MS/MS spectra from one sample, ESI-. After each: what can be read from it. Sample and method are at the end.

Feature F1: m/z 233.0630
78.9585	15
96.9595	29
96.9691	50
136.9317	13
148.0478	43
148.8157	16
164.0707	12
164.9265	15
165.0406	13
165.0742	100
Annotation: Unassigned. tR 269 s. Energy setting: 35.

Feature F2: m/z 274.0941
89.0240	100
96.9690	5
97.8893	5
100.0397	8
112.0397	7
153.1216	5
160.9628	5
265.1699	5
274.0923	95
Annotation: Likely formula C11H17NO7 ([M-H]-, ion C11H16NO7-). (p = 0.93). tR 274 s. Energy setting: 35.
Structure candidates for C11H17NO7 [M-H]-, most likely first: CC(O)=NC1C2OCC(O2)C(O)C1OC(C)C(=O)O: 0.43; CC(=O)NC1C2COC(O2)C(O)C1OC(C)C(=O)O: 0.06; not listed: 0.51
Peaks: 89.0240 C3H5O3-; 100.0397 C4H6NO2-; 112.0397 C5H6NO2-; 274.0923 C11H16NO7- precursor

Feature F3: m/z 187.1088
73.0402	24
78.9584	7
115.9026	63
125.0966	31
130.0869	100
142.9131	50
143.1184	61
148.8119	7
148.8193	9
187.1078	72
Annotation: Likely formula C8H16N2O3 ([M-H]-, ion C8H15N2O3-). Likely class: Carboxylic acids and derivatives. (p = 0.93). tR 283 s. Energy setting: 35.
Structure candidates for C8H16N2O3 [M-H]-, most likely first: Gly-Leu, CC(C)CC(NC(=O)CN)C(=O)O: 0.38; Gly-Ile, CCC(C)C(NC(=O)CN)C(=O)O: 0.06; not listed: 0.56
Peaks: 73.0402 C2H5N2O-; 130.0869 C6H12NO2-; 143.1184 C7H15N2O-; 187.1078 C8H15N2O3- precursor

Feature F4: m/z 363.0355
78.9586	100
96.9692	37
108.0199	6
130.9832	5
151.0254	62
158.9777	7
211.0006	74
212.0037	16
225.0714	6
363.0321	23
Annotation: [M-H]- of Xanthosine 5'-monophosphate (C10H13N4O9P); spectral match. O=c1[nH]c(=O)c2ncn(C3OC(COP(=O)(O)O)C(O)C3O)c2[nH]1. Class: Nucleosides, nucleotides, and analogues / Purine nucleotides. tR 291 s. Energy setting: 35.
Peaks: 78.9586 O3P- metaphosphate; 96.9692 H2O4P- dihydrogen phosphate; 108.0199 C4H2N3O-; 151.0254 C5H3N4O2- (piece *n1cnc2c(=O)[nH]c(=O)[nH]c21); 363.0321 C10H12N4O9P- precursor

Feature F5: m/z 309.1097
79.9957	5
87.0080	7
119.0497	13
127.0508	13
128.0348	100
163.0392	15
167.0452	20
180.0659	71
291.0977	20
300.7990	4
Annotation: [M-H]- of Glutamyltyrosine (C14H18N2O6); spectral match. NC(CCC(O)=NC(Cc1ccc(O)cc1)C(=O)O)C(=O)O Regioisomers cannot be ruled out by MS2. tR 296 s. Energy setting: 35.
Peaks: 119.0497 C8H7O-; 127.0508 C5H7N2O2-; 128.0348 C5H6NO3-; 163.0392 C9H7O3- (piece *C(Cc1ccc(O)cc1)C(=O)O); 167.0452 C7H7N2O3-; 180.0659 C9H10NO3-; 291.0977 C14H15N2O5-

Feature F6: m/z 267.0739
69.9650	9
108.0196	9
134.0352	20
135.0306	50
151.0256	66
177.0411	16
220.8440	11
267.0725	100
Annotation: Likely formula C10H12N4O5 ([M-H]-, ion C10H11N4O5-). Likely class: Purine nucleosides. (p = 0.99). tR 296 s. Energy setting: 35.
Structure candidates for C10H12N4O5 [M-H]-, most likely first: O=c1[nH]c(=O)n(C2CC(O)C(CO)O2)c2nc[nH]c12: 0.08; O=c1[nH]c(=O)c2ncn(C3CC(O)C(CO)O3)c2[nH]1: 0.06; O=c1c2ncn(C3CC(O)C(CO)O3)c2ncn1O: 0.05; xanthosine, O=c1nc(O)c2c(ncn2C2CC(O)C(CO)O2)[nH]1: 0.03; not listed: 0.78
Peaks: 108.0196 C4H2N3O-; 134.0352 C6H4N3O-; 135.0306 C5H3N4O-; 151.0256 C5H3N4O2-; 177.0411 C7H5N4O2-; 267.0725 C10H11N4O5- precursor

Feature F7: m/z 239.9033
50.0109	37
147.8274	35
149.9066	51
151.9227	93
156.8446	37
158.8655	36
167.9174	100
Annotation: Not annotated. tR 299 s. Energy setting: 35.

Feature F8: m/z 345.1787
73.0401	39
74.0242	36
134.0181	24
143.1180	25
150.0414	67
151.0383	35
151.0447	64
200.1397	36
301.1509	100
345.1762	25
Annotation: Likely formula C14H26N4O6 ([M-H]-, ion C14H25N4O6-). (p = 0.99). tR 302 s. Energy setting: 35.
Peaks: 73.0401 C2H5N2O-; 74.0242 C2H4NO2-; 143.1180 C7H15N2O-; 151.0383 C8H7O3-; 200.1397 C9H18N3O2-; 301.1509 C12H21N4O5-; 345.1762 C14H25N4O6- precursor

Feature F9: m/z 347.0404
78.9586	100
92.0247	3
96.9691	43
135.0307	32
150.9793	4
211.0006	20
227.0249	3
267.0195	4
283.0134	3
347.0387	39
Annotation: [M-H]- of Inosine-5'-monophosphate (C10H13N4O8P); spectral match. O=c1[nH]cnc2c1ncn2C1OC(COP(=O)(O)O)C(O)C1O Regioisomers cannot be ruled out by MS2. Compound class: Nucleosides, nucleotides, and analogues > Purine nucleotides. tR 302 s. Energy setting: 35.
Peaks: 78.9586 O3P- metaphosphate; 96.9691 H2O4P- dihydrogen phosphate; 135.0307 C5H3N4O- (piece *n1cnc2c(=O)[nH]cnc21); 150.9793 C3H4O5P-; 347.0387 C10H12N4O8P- precursor

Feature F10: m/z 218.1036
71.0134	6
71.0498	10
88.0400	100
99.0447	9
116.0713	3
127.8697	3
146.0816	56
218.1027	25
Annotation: Neutral formula C9H17NO5 ([M-H]-); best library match pantothenic acid, SMILES CC(C)(CO)C(O)C(=O)NCCC(=O)O. (Organooxygen compounds). tR 303 s. Energy setting: 35.
Peaks: 71.0134 C3H3O2-; 71.0498 C4H7O- (piece *C(C)(C)CO); 88.0400 C3H6NO2-; 99.0447 C5H7O2-; 116.0713 C5H10NO2-; 146.0816 C6H12NO3- (piece *NC(=O)C(O)C(C)(C)CO); 218.1027 C9H16NO5- precursor

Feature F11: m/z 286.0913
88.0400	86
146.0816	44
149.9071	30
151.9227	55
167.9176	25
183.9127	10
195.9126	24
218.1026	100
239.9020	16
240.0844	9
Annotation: The ion is C10H17NNaO7-. Likely class: Carboxylic acids and derivatives. Another ion of the same compound would help confirm this. (p = 0.98). tR 304 s. Energy setting: 35.
Peaks: 88.0400 C3H6NO2-; 146.0816 C6H12NO3-; 218.1026 C9H16NO5-; 240.0844 C9H15NNaO5-

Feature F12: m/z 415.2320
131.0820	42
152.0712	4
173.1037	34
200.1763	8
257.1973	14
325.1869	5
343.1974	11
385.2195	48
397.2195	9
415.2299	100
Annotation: Likely formula C17H32N6O6 ([M-H]-, ion C17H31N6O6-). (p = 0.98). tR 314 s. Energy setting: 35.
Peaks: 131.0820 C5H11N2O2-; 152.0712 C8H10NO2-; 173.1037 C6H13N4O2-; 200.1763 C10H22N3O-; 257.1973 C12H25N4O2-; 325.1869 C15H25N4O4-; 343.1974 C15H27N4O5-; 385.2195 C16H29N6O5-; 397.2195 C17H29N6O5-; 415.2299 C17H31N6O6- precursor

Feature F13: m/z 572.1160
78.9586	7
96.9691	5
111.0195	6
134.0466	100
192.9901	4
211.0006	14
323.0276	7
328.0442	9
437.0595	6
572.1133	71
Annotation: Likely formula C19H24N7O12P ([M-H]-, ion C19H23N7O12P-). (p = 0.99). tR 315 s. Energy setting: 35.
Structure candidates for C19H24N7O12P [M-H]-, most likely first: Nc1ncnc2c1ncn2C1OC(CO)C(OP(=O)(O)OCC2OC(n3ccc(=O)[nH]c3=O)C(O)C2O)C1O: 0.48; Uridylyladenosine, Nc1ncnc2c1ncn2C1OC(COP(=O)(O)OC2C(CO)OC(n3ccc(=O)[nH]c3=O)C2O)C(O)C1O: 0.15; Nc1ncnc2c1ncn2C1OC(CO)C(O)C1OP(=O)(O)OCC1OC(n2ccc(=O)[nH]c2=O)C(O)C1O: 0.07; Nc1ncnc2c1ncn2C1OC(COP(=O)(O)OC2C(O)C(CO)OC2n2ccc(O)nc2=O)C(O)C1O: 0.05; not listed: 0.25
Peaks: 78.9586 O3P-; 96.9691 H2O4P-; 111.0195 C4H3N2O2-; 134.0466 C5H4N5-; 572.1133 C19H23N7O12P- precursor

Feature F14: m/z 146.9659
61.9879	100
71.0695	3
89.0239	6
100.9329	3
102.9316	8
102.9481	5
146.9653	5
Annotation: No annotation. tR 322 s. Energy setting: 35.

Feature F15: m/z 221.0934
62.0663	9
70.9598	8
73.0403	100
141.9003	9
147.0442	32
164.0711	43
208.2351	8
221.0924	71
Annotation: The ion is C11H13N2O3-. (p = 1.00). tR 322 s. Energy setting: 35.
Peaks: 73.0403 C2H5N2O-; 147.0442 C9H7O2-; 164.0711 C9H10NO2-; 221.0924 C11H13N2O3- precursor

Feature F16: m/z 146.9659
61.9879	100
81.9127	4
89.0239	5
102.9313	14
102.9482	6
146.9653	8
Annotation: Unassigned. tR 327 s. Energy setting: 35.

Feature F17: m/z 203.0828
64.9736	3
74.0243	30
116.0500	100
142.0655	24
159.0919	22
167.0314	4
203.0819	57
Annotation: The ion is C11H11N2O2-. Likely class: Indoles and derivatives. (p = 1.00). tR 328 s. Energy setting: 35.
Peaks: 74.0243 C2H4NO2-; 116.0500 C8H6N-; 142.0655 C10H8N-; 159.0919 C10H11N2-; 203.0819 C11H11N2O2- precursor

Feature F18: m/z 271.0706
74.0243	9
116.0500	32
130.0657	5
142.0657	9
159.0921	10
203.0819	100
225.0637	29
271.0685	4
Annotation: The ion is C12H12N2NaO4-. Another ion of the same compound would help confirm this. (p = 0.95). tR 329 s. Energy setting: 35.
Peaks: 74.0243 C2H4NO2-; 116.0500 C8H6N-; 130.0657 C9H8N-; 142.0657 C10H8N-; 159.0921 C10H11N2-; 203.0819 C11H11N2O2-; 225.0637 C11H10N2NaO2-; 271.0685 C12H12N2NaO4- precursor

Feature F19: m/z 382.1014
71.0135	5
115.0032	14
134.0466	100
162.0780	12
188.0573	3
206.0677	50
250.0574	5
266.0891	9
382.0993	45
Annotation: C14H17N5O8, seen as [M-H]-. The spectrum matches S-N6-succinyladenosine, O=C(O)CC(Nc1ncnc2c1ncn2C1OC(CO)C(O)C1O)C(=O)O (MSI level 2). tR 334 s. Energy setting: 35.
Peaks: 71.0135 C3H3O2-; 115.0032 C4H3O4- (piece *C(CC(=O)O)C(=O)O); 134.0466 C5H4N5- deprotonated adenine; 162.0780 C7H8N5-; 188.0573 C8H6N5O-; 206.0677 C8H8N5O2-; 250.0574 C9H8N5O4- (piece *n1cnc2c(NC(CC(=O)O)C(=O)O)ncnc21); 382.0993 C14H16N5O8- precursor

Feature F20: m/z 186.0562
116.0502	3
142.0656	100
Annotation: Likely formula C11H9NO2 ([M-H]-, ion C11H8NO2-). (p = 0.99). tR 335 s. Energy setting: 35.
Structure candidates for C11H9NO2 [M-H]-, most likely first: Indoleacrylic acid, O=C(O)C=Cc1c[nH]c2ccccc12: 0.36; not listed: 0.64
Peaks: 142.0656 C10H8N-

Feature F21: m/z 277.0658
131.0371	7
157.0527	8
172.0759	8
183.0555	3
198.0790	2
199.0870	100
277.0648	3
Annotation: Likely formula C13H14N2O3S ([M-H]-, ion C13H13N2O3S-). (p = 0.93). tR 337 s. Energy setting: 35.
Structure candidates for C13H14N2O3S [M-H]-, most likely first: O=C(O)C1CSC(Cc2c[nH]c3ccc(O)cc23)N1: 0.18; not listed: 0.82
Peaks: 172.0759 C11H10NO-; 199.0870 C12H11N2O-; 277.0648 C13H13N2O3S- precursor

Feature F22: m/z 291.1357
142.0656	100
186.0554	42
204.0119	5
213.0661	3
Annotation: Tentative composition C15H19N2O4-. Another ion of the same compound would help confirm this. (p = 0.86). tR 337 s. Energy setting: 35.
Peaks: 142.0656 C10H8N-; 186.0554 C11H8NO2-

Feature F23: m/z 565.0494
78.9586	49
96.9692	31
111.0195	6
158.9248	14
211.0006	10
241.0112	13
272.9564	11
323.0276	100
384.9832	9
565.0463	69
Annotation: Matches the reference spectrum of Uridine diphosphate glucose. Formula C15H24N2O17P2, ion [M-H]-, structure O=c1nc(O)ccn1C1OC(COP(=O)(O)OP(=O)(O)OC2OC(CO)C(O)C(O)C2O)C(O)C1O. No standard was run, so an isomer is possible. (Nucleosides, nucleotides, and analogues / Pyrimidine nucleotides). tR 344 s. Energy setting: 35.
Peaks: 78.9586 O3P-; 96.9692 H2O4P-; 111.0195 C4H3N2O2-; 211.0006 C5H8O7P-; 241.0112 C6H10O8P-; 384.9832 C9H11N2O11P2-; 565.0463 C15H23N2O17P2- precursor

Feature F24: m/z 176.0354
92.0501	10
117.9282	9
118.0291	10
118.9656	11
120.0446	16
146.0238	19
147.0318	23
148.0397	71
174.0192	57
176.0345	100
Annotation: Tentative composition C9H6NO3-. (p = 0.73). tR 345 s. Energy setting: 35.
Peaks: 92.0501 C6H6N-; 118.0291 C7H4NO-; 120.0446 C7H6NO-; 147.0318 C8H5NO2-•; 148.0397 C8H6NO2-; 176.0345 C9H6NO3- precursor

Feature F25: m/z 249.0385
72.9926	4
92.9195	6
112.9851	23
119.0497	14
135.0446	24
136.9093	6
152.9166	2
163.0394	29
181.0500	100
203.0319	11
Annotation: The ion is C10H10NaO6-. Another ion of the same compound would help confirm this. (p = 0.98). tR 345 s. Energy setting: 35.
Peaks: 112.9851 C2H2NaO4-; 119.0497 C8H7O-; 135.0446 C8H7O2-; 163.0394 C9H7O3-; 181.0500 C9H9O4-; 203.0319 C9H8NaO4-

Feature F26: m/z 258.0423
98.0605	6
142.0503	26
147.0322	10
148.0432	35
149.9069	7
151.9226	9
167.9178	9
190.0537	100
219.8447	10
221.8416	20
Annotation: The ion is C8H13NNaO5S-. Likely class: Carboxylic acids and derivatives. Another ion of the same compound would help confirm this. (p = 0.91). tR 352 s. Energy setting: 35.
Peaks: 98.0605 C5H8NO-; 142.0503 C6H8NO3-; 148.0432 C5H10NO2S-; 190.0537 C7H12NO3S-

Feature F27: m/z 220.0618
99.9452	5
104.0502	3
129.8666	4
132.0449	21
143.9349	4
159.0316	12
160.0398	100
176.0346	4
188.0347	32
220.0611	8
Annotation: The ion is C11H10NO4-. (p = 1.00). tR 356 s. Energy setting: 35.
Peaks: 132.0449 C8H6NO-; 159.0316 C9H5NO2-•; 160.0398 C9H6NO2-; 176.0346 C9H6NO3-; 188.0347 C10H6NO3-; 220.0611 C11H10NO4- precursor

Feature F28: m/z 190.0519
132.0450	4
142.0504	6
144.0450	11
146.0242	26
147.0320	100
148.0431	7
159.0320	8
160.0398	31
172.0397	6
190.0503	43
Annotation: The ion is C10H8NO3-. (p = 1.00). tR 358 s. Energy setting: 35.
Peaks: 132.0450 C8H6NO-; 144.0450 C9H6NO-; 147.0320 C8H5NO2-•; 160.0398 C9H6NO2-; 172.0397 C10H6NO2-; 190.0503 C10H8NO3- precursor

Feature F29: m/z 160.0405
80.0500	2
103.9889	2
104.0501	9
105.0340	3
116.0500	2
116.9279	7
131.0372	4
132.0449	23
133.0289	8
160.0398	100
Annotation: The ion is C9H6NO2-. (p = 0.99). tR 358 s. Energy setting: 35.
Peaks: 104.0501 C7H6N-; 105.0340 C7H5O-; 116.0500 C8H6N-; 131.0372 C8H5NO-•; 132.0449 C8H6NO-; 133.0289 C8H5O2-; 160.0398 C9H6NO2- precursor

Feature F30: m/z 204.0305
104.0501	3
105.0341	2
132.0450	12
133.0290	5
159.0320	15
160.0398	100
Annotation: Likely formula C10H7NO4 ([M-H]-, ion C10H6NO4-). (p = 0.99). tR 358 s. Energy setting: 35.
Peaks: 132.0450 C8H6NO-; 133.0290 C8H5O2-; 159.0320 C9H5NO2-•; 160.0398 C9H6NO2-

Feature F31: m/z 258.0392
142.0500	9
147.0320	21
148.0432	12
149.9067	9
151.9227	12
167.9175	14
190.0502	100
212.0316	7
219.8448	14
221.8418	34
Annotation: The ion is C11H9NNaO5-. Another ion of the same compound would help confirm this. (p = 0.97). tR 360 s. Energy setting: 35.
Peaks: 147.0320 C8H5NO2-•; 190.0502 C10H8NO3-; 212.0316 C10H7NNaO3-

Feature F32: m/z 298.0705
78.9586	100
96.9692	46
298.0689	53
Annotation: Likely formula C9H18NO8P ([M-H]-, ion C9H17NO8P-). (p = 0.94). tR 364 s. Energy setting: 35.
Structure candidates for C9H18NO8P [M-H]-, most likely first: Phosphopantothenic acid, CC(C)(COP(=O)(O)O)C(O)C(=O)NCCC(=O)O: 0.41; CC(=O)NC1C(O)CC(COP(=O)(O)O)C(O)C1O: 0.05; not listed: 0.54
Peaks: 78.9586 O3P-; 96.9692 H2O4P-; 298.0689 C9H17NO8P- precursor

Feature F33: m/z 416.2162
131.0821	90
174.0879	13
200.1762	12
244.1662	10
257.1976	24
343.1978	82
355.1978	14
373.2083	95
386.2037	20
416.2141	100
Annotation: Likely formula C17H31N5O7 ([M-H]-, ion C17H30N5O7-). Likely class: Polypeptides. (p = 0.98). tR 365 s. Energy setting: 35.
Peaks: 131.0821 C5H11N2O2-; 174.0879 C6H12N3O3-; 200.1762 C10H22N3O-; 257.1976 C12H25N4O2-; 355.1978 C16H27N4O5-; 373.2083 C16H29N4O6-; 386.2037 C16H28N5O6-; 416.2141 C17H30N5O7- precursor

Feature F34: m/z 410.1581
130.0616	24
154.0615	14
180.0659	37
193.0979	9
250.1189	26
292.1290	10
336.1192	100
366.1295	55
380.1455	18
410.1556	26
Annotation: The ion is C18H24N3O8-. Likely class: Polypeptides. (p = 1.00). tR 367 s. Energy setting: 35.
Peaks: 130.0616 C4H8N3O2-; 154.0615 C6H8N3O2-; 180.0659 C9H10NO3-; 193.0979 C10H13N2O2-; 250.1189 C12H16N3O3-; 292.1290 C14H18N3O4-; 366.1295 C16H20N3O7-; 380.1455 C17H22N3O7-; 410.1556 C18H24N3O8- precursor

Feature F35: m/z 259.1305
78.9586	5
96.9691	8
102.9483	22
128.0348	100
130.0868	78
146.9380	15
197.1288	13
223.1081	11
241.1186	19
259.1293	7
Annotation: Putatively gamma-Glutamylleucine (C11H20N2O5, [M-H]-): CC(C)CC(N=C(O)CCC(N)C(=O)O)C(=O)O Regioisomers cannot be ruled out by MS2. tR 368 s. Energy setting: 35.
Peaks: 128.0348 C5H6NO3-; 130.0868 C6H12NO2-; 197.1288 C10H17N2O2-; 223.1081 C11H15N2O3-; 241.1186 C11H17N2O4-; 259.1293 C11H19N2O5- precursor

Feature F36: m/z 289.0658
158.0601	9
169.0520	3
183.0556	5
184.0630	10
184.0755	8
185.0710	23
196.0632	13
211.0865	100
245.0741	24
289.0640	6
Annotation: The ion is C14H13N2O3S-. (p = 0.99). tR 376 s. Energy setting: 35.
Peaks: 158.0601 C10H8NO-; 183.0556 C11H7N2O-; 184.0755 C12H10NO-; 185.0710 C11H9N2O-; 196.0632 C12H8N2O-•; 211.0865 C13H11N2O-; 245.0741 C13H13N2OS-; 289.0640 C14H13N2O3S- precursor

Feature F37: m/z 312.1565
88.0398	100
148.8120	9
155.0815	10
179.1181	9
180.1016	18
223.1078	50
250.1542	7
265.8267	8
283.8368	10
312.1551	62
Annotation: The ion is C14H22N3O5-. (p = 0.99). tR 411 s. Energy setting: 35.
Peaks: 88.0398 C3H6NO2-; 155.0815 C7H11N2O2-; 179.1181 C10H15N2O-; 180.1016 C10H14NO2-; 223.1078 C11H15N2O3-; 250.1542 C13H20N3O2-; 312.1551 C14H22N3O5- precursor

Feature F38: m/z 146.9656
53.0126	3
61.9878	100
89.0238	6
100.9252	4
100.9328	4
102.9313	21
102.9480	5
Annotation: No annotation. tR 431 s. Energy setting: 35.

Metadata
Source: Homo sapiens
Acquired on: Thermo Fusion Tribrid Orbitrap
Treatment: none (non-IBD control)
Clinical group: non-IBD control
Material: colon biopsy
This injection: chromatography: Reversed phase; ACQUITY UPLC CSH C18 (100 x 1 mm, 1.7 um); factor: Control; sample source: Biopsy
Dataset: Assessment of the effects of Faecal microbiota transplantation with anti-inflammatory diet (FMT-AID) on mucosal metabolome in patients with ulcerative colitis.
